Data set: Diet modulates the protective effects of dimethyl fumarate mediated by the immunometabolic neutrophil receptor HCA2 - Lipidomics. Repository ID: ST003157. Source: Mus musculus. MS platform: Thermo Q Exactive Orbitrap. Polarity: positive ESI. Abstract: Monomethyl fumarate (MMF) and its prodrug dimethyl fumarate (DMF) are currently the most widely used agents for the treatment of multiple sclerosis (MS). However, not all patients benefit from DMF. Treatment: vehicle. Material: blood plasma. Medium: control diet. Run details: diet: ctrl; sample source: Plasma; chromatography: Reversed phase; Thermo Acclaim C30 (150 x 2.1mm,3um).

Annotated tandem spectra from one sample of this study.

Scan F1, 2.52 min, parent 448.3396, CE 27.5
(57.9008 36)
(60.0812 324) <C3H10N+>
(67.0547 117) <C5H7+>
(69.0701 49) <C5H9+>
(81.0702 135) <C6H9+>
(83.0856 58) <C6H11+>
(85.0287 999) <C4H5O2+>
(91.9500 160)
(93.0701 109) <C7H9+>
(95.0860 130) <C7H11+>
(109.1019 56) <C8H13+>
(121.1019 99)
(133.1021 65) <C10H13+>
(135.1177 55) <C10H15+>
(144.1026 76)
(157.0493 76)
(448.3434 912) <C27H46NO4+ (precursor)>
Lipid CAR 20:4 (C27H45NO4, [M+H]+), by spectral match. Compound class: acylcarnitine.

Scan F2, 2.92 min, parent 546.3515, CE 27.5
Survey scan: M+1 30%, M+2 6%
(60.0812 21)
(86.0967 86) <C5H12N+>
(91.9513 15)
(104.1074 749) <C5H14NO+>
(125.0004 20)
(184.0739 999) <C5H15NO4P+>
(258.1113 16)
(363.2897 11)
(528.3470 60) <C28H51NO6P+ (H2O lost)>
(546.3580 79) <C28H53NO7P+ (precursor)>
Composition C28H53NO7P+; not identified further. Likely class: Glycerophospholipids. Estimated probability 1.00.

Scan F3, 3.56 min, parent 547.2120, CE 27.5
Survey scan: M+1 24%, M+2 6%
(69.0705 22)
(83.0859 32)
(89.0601 17)
(91.9523 38)
(97.1017 26)
(104.1077 57)
(105.1108 16)
(116.0237 199) <C6H5NaO+•>
(117.0315 999) <C6H6NaO+>
(133.0865 20)
(180.9937 153) <C6H6NaO3S+>
(184.0748 45)
(249.2204 36)
(325.2512 86)
(389.2131 777)
(389.2646 27)
(483.2547 78) <C27H40NaO4S+ (O2S lost)>
(547.2173 331) <C27H40NaO6S2+ (precursor)>
C27H40NaO6S2+; most likely C27H40O6S2 as [M+Na]+. No structure assigned. Estimated probability 0.97.
Possible structures for C27H40O6S2 [M+Na]+ (probability): diphenyl pentadecane-1,1-disulfonate, CCCCCCCCCCCCCCC(S(=O)(=O)Oc1ccccc1)S(=O)(=O)Oc1ccccc1: 49% | not listed: 51%

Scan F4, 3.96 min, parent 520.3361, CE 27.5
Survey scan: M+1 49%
(60.0812 17) <C3H10N+>
(67.0544 13)
(86.0967 92) <C5H12N+>
(91.9500 29)
(104.1073 713) <C5H14NO+>
(125.0002 27)
(184.0739 999) <C5H15NO4P+>
(186.1503 12)
(249.2517 16)
(266.0324 13)
(310.0322 14)
(352.4006 14)
(393.3784 12)
(502.3312 58) <C26H49NO6P+ (H2O lost)>
(520.3392 72) <C26H51NO7P+ (precursor)>
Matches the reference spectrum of LPC 18:2: C26H50NO7P, ion [M+H]+. The chain is known only by its carbons and double bonds. Compound class: lysophosphatidylcholine.

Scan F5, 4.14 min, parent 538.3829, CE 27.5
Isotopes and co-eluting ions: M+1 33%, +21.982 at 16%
(60.0811 15)
(86.0968 42)
(91.9529 18)
(104.1073 184) <C5H14NO+>
(125.0003 16) <C2H6O4P+>
(184.0739 999) <C5H15NO4P+>
(355.3219 11) <C22H43O3+>
(520.3768 21) <C27H55NO6P+ (H2O lost)>
(538.3898 29) <C27H57NO7P+ (precursor)>
[M+H]+ of LPC 19:0, C27H56NO7P; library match, given at the level the spectrum supports. Branching and the place of the chain on the backbone are not determined. Class: lysophosphatidylcholine.

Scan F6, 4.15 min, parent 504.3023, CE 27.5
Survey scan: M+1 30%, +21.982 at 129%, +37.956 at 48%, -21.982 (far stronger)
(91.9486 47)
(120.9665 108)
(145.9988 36) <C2H6NNaO3P+>
(164.0093 38) <C2H8NNaO4P+>
(195.0046 49)
(239.8079 15)
(341.3065 266) <C21H41O3+>
(341.3453 26)
(381.2992 41) <C21H42NaO4+>
(433.1911 17)
(443.2543 201) <C21H41NaO6P+ (C2H7NO lost)>
(445.2711 31)
(461.2134 11)
(461.2648 999) <C21H43NaO7P+ (C2H5N lost)>
(504.3089 54) <C23H48NNaO7P+ (precursor)>
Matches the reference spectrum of LPE 18:0: C23H48NO7P, ion [M+Na]+. (lysophosphatidylethanolamine)

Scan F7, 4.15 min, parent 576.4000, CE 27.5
(50.9627 13)
(58.0559 15)
(60.0814 18)
(86.0967 115) <C5H12N+>
(91.9482 27)
(91.9542 45)
(98.9462 18)
(104.1073 688) <C5H14NO+>
(116.0241 43)
(117.0317 130)
(118.0351 35)
(184.0739 999) <C5H15NO4P+>
(189.0210 17)
(354.2876 17)
(418.2462 72)
(558.3934 60) <C30H57NO6P+ (H2O lost)>
(576.4037 87) <C30H59NO7P+ (precursor)>
C30H59NO7P+; most likely C30H58NO7P as [M+H]+. No structure assigned. Likely class: Glycerophospholipids. Estimated probability 0.94.

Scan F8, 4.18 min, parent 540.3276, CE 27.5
(73.8800 32)
(86.0969 44) <C5H12N+>
(89.0600 56) <C4H9O2+>
(91.9520 100)
(104.1073 283) <C5H14NO+>
(105.1111 77)
(155.1319 40)
(184.0740 999) <C5H15NO4P+>
(185.0778 405)
(186.0786 261)
Composition C25H51NO9P+; not identified further. Likely class: Glycerophospholipids. Estimated probability 0.97.

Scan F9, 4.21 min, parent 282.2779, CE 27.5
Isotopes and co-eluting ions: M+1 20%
(57.0704 168) <C4H9+>
(69.0702 235) <C5H9+>
(71.0858 151) <C5H11+>
(81.0702 170) <C6H9+>
(83.0858 330) <C6H11+>
(95.0858 185) <C7H11+>
(97.1015 356) <C7H13+>
(100.0761 140) <C5H10NO+>
(109.1016 152) <C8H13+>
(111.1172 221) <C8H15+>
(114.0917 168) <C6H12NO+>
(121.1016 147) <C9H13+>
(128.1076 138) <C7H14NO+>
(135.1172 206) <C10H15+>
(149.1331 147) <C11H17+>
(247.2429 386) <C18H31+ (H2O + NH3 lost)>
(265.2533 311) <C18H33O+ (NH3 lost)>
(282.2799 999) <C18H36NO+ (precursor)>
[M+H]+ of FA 18:1 amide, C18H35NO; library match, given at the level the spectrum supports. Compound class: fatty acid amide.

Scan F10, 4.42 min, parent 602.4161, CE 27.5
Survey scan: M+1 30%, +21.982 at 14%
(51.8955 45)
(60.0812 52) <C3H10N+>
(86.0967 109) <C5H12N+>
(91.9483 107)
(91.9543 115)
(104.1075 779) <C5H14NO+>
(129.1718 57)
(181.0611 58)
(184.0741 999) <C5H15NO4P+>
(450.4200 59)
(602.4164 104) <C32H61NO7P+ (precursor)>
LPC 24:3, C32H60NO7P, [M+H]+; lysophosphatidylcholine by its class-specific fragments.

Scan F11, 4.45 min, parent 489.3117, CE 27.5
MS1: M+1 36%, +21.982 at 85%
(57.0706 37)
(63.0156 11)
(74.9792 12)
(85.0927 15)
(87.0944 13)
(91.9522 25)
(121.0670 12)
(167.0571 13)
(265.0643 62)
(310.7736 15)
(321.1258 343) <C17H22O4P+>
(324.3693 14)
(359.0289 14)
(377.1383 15)
(377.1490 12)
(377.1887 999) <C21H30O4P+>
(433.2522 159) <C25H38O4P+ (C4H8 lost)>
(489.3143 15) <C29H46O4P+ (precursor)>
C29H46O4P+; most likely C29H45O4P as [M+H]+. No structure assigned. Likely class: Organic phosphoric acids and derivatives. Estimated probability 0.94.
Possible structures for C29H45O4P [M+H]+ (probability): bis(2,4-ditert-butylphenyl) methyl phosphate, COP(=O)(Oc1ccc(C(C)(C)C)cc1C(C)(C)C)Oc1ccc(C(C)(C)C)cc1C(C)(C)C: 30% | Cc1cc(C(C)(C)C)c(OP(=O)(O)Oc2ccc(C(C)(C)C)cc2C(C)(C)C)c(C(C)(C)C)c1 (in silico): 8% | not listed: 62%

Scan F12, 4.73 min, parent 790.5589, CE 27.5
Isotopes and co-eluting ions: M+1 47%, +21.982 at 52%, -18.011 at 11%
(60.0813 15)
(85.9514 13)
(86.0968 41) <C5H12N+>
(89.0600 44)
(91.9535 28)
(102.9409 11)
(104.1074 14)
(112.0839 12)
(133.0870 20)
(184.0739 999) <C5H15NO4P+>
(185.0766 15)
(309.2792 16)
(519.2746 16)
C42H81NO10P+; most likely C42H80NO10P as [M+H]+. No structure assigned. Likely class: Glycerophospholipids. Estimated probability 0.92.

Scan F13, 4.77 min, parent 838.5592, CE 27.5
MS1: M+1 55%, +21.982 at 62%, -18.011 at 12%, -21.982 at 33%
(86.0967 70) <C5H12N+>
(87.0446 33)
(89.0601 147)
(91.9515 69)
(98.8981 26)
(133.0864 63)
(184.0739 999) <C5H15NO4P+>
(202.8784 25)
(309.2790 72) <C20H37O2+>
(655.4900 66)
(729.4139 33)
Composition C46H81NO10P+; not identified further. Likely class: Glycerophospholipids. Estimated probability 0.95.

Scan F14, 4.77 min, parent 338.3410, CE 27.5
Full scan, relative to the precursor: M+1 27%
(57.0704 361) <C4H9+>
(69.0703 312) <C5H9+>
(78.9607 161)
(83.0857 706) <C6H11+>
(85.1017 216) <C6H13+>
(87.0813 182) <C5H11O+>
(91.9532 323)
(95.0859 355) <C7H11+>
(97.0653 333) <C6H9O+>
(97.1016 409) <C7H13+>
(111.1175 402) <C8H15+>
(135.1169 238) <C10H15+>
(149.1325 248) <C11H17+>
(242.2098 206)
(303.3052 431) <C22H39+ (H2O + NH3 lost)>
(321.3163 471) <C22H41O+ (NH3 lost)>
(338.3424 999) <C22H44NO+ (precursor)>
Composition C22H44NO+; not identified further. Likely class: Fatty Acyls. Estimated probability 1.00.

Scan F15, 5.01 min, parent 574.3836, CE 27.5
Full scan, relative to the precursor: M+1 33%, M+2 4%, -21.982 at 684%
(86.0970 175) <C5H12N+>
(91.9511 234)
(104.1074 999) <C5H14NO+>
(146.9827 138) <C2H5NaO4P+>
(174.0976 49)
(285.1999 49)
(359.9514 64)
(369.3383 82) <C23H45O3+>
(515.3131 893) <C25H49NaO7P+ (C3H9N lost)>
(553.8962 50)
(574.3903 53) <C28H58NNaO7P+ (precursor)>
C28H58NNaO7P+; most likely C28H58NO7P as [M+Na]+. No structure assigned. Likely class: Glycerophospholipids. Estimated probability 0.97.

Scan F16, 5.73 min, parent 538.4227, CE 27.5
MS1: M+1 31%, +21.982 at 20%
(86.0967 69) <C5H12N+>
(91.9491 233)
(91.9554 84)
(104.1073 999) <C5H14NO+>
(112.0523 59)
(184.0740 188) <C5H15NO4P+>
(363.7872 69)
(400.8698 77)
(508.5473 91)
(538.4239 123) <C28H61NO6P+ (precursor)>
C28H61NO6P+; most likely C28H60NO6P as [M+H]+. No structure assigned. Estimated probability 0.95.
Possible structures for C28H60NO6P [M+H]+ (probability): CC(C)CCCC(C)CCCC(C)CCCC(C)CCC(OP(=O)([O-])OCC[N+](C)(C)C)C(O)CO: 16% | CCCCCCCCCCCCCCCCCCOCC(COP(=O)([O-])OCC[N+](C)(C)C)OCC: 7% | CCCCCCCCCCCC(C)CCCCCCOCC(COP(=O)([O-])OCC[N+](C)(C)C)OC: 3% | CC(C)CCCC(C)CCCC(C)CCCC(C)CCOCC(O)COP(=O)([O-])OCC[N+](C)(C)C (in silico): 3% | not listed: 71%

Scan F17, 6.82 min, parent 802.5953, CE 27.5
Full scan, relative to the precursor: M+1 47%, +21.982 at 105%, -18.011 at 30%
(78.9360 14)
(86.0967 30)
(89.0600 23)
(91.9481 25)
(91.9542 48)
(100.8648 18)
(114.9729 19)
(184.0739 999) <C5H15NO4P+>
(185.0751 24)
(273.8646 19)
(300.2094 19)
(448.5377 21)
(619.4698 21)
Lipid PC 36:2;O (C44H84NO9P, [M+H]+); chains and positions are not fixed. Estimated probability 0.90.

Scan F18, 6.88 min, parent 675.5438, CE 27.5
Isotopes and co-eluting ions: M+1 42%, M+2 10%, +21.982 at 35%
(60.0812 10)
(86.0966 35)
(125.0003 14)
(184.0740 999) <C5H15NO4P+>
Composition C37H76N2O6P+; not identified further. Estimated probability 1.00.

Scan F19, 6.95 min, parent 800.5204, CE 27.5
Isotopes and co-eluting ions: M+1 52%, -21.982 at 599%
(86.0967 325) <C5H12N+>
(89.0602 41)
(90.1127 28)
(91.9533 95)
(95.0862 28)
(127.1489 30)
(133.0865 36)
(146.9822 745) <C2H5NaO4P+>
(184.0739 666)
(185.0763 41)
(595.4750 127)
(617.4552 999)
(741.4444 119) <C41H67NaO8P+ (C3H9N lost)>
C44H76NNaO8P+; most likely C44H76NO8P as [M+Na]+. No structure assigned. Likely class: Glycerophospholipids. Estimated probability 0.91.

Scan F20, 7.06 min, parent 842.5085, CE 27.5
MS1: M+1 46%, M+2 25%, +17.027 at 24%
(73.0113 194)
(86.0970 720) <C5H12N+>
(89.0602 569)
(91.9541 519)
(133.0873 215)
(162.9566 754) <C2H5KO4P+>
(184.0736 999)
(206.1529 227)
Lipid PC 38:7 (C46H78NO8P, [M+K]+); chains and positions are not fixed. Another ion of the same compound would help confirm this. Estimated probability 0.91.

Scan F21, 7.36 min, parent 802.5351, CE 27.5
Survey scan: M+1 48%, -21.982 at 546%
(67.0544 22)
(81.0703 37)
(86.0967 420) <C5H12N+>
(91.0544 18)
(91.9529 21)
(95.0858 34)
(107.0859 15)
(119.0861 22)
(121.1016 30)
(146.9823 887) <C2H5NaO4P+>
(184.0737 64)
(311.2593 114) <C19H35O3+>
(439.2260 18)
(489.2408 44) <C25H39NaO6P+>
(597.4888 95)
(619.4717 999)
(743.4663 109) <C41H69NaO8P+ (C3H9N lost)>
(802.5359 30) <C44H78NNaO8P+ (precursor)>
Composition C44H78NNaO8P+; not identified further. Likely class: Glycerophospholipids. Estimated probability 0.94.

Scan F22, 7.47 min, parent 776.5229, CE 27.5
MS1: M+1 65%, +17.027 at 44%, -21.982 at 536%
(86.0966 275) <C5H12N+>
(91.9539 151)
(146.9822 572) <C2H5NaO4P+>
(184.0739 999)
(185.0771 192)
(242.8629 58)
(248.0907 62)
(297.7090 73)
(571.4691 71)
(593.4526 477)
Composition C42H76NNaO8P+; not identified further. Likely class: Glycerophospholipids. Estimated probability 0.99.

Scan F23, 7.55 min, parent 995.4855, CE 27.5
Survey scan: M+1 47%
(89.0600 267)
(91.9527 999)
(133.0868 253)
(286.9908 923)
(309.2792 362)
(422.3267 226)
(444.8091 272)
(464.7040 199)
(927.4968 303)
Not annotated.

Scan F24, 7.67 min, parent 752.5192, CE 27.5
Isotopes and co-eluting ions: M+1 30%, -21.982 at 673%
(86.0460 43)
(86.0968 358) <C5H12N+>
(91.9485 107)
(91.9543 104)
(118.9408 48)
(146.9823 999) <C2H5NaO4P+>
(171.9230 47)
(184.0742 980)
(547.4769 221)
(569.4561 432)
(693.4428 130)
Composition C40H76NNaO8P+; not identified further. Likely class: Glycerophospholipids. Estimated probability 0.98.

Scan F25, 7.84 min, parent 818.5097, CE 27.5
(86.0967 52) <C5H12N+>
(125.0001 18)
(184.0740 999)
Lipid PC 36:5 (C44H78NO8P, [M+K]+); chains and positions are not fixed. Another ion of the same compound would help confirm this. Estimated probability 0.90.

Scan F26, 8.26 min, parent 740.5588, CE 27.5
(67.0546 74) <C5H7+>
(69.0703 29)
(81.0702 113) <C6H9+>
(83.0858 27)
(86.0967 50) <C5H12N+>
(91.9498 47)
(93.0703 28)
(95.0858 95) <C7H11+>
(97.1017 26)
(109.1014 51) <C8H13+>
(121.1018 23)
(123.1172 46) <C9H15+>
(135.1172 21)
(184.0740 999) <C5H15NO4P+>
(263.2375 48) <C18H31O+>
(306.2795 30)
(337.2745 24)
(599.5052 312) <C39H67O4+>
C42H79NO7P+; most likely C42H78NO7P as [M+H]+. No structure assigned. Likely class: Glycerophospholipids. Estimated probability 0.91.

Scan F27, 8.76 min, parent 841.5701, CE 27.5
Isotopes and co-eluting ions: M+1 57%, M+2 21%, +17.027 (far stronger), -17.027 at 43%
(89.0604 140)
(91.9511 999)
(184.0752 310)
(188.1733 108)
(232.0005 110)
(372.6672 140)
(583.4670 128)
Not annotated.

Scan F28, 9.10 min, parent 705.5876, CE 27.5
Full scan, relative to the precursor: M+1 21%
(86.0966 33)
(104.1074 10)
(125.0005 13)
(184.0740 999) <C5H15NO4P+>
Composition C39H82N2O6P+; not identified further. Likely class: Sphingolipids. Estimated probability 1.00.

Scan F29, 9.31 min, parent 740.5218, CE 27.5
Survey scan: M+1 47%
(57.0703 216) <C4H9+>
(67.0545 154) <C5H7+>
(69.0702 98) <C5H9+>
(71.0858 214) <C5H11+>
(81.0701 216) <C6H9+>
(83.0856 136) <C6H11+>
(85.1014 142) <C6H13+>
(91.0545 153) <C7H7+>
(93.0701 112) <C7H9+>
(95.0858 289) <C7H11+>
(105.0702 112) <C8H9+>
(109.1015 183) <C8H13+>
(119.0860 183) <C9H11+>
(123.1174 100) <C9H15+>
(133.1016 97) <C10H13+>
(203.1801 179) <C15H23+>
(313.2744 999) <C19H37O3+>
(599.5051 652) <C39H67O4+>
Fragments are those of a phosphatidylethanolamine. Mass fits PE 36:4, C41H74NO8P, as [M+H]+. Only the total of carbons and double bonds is known.
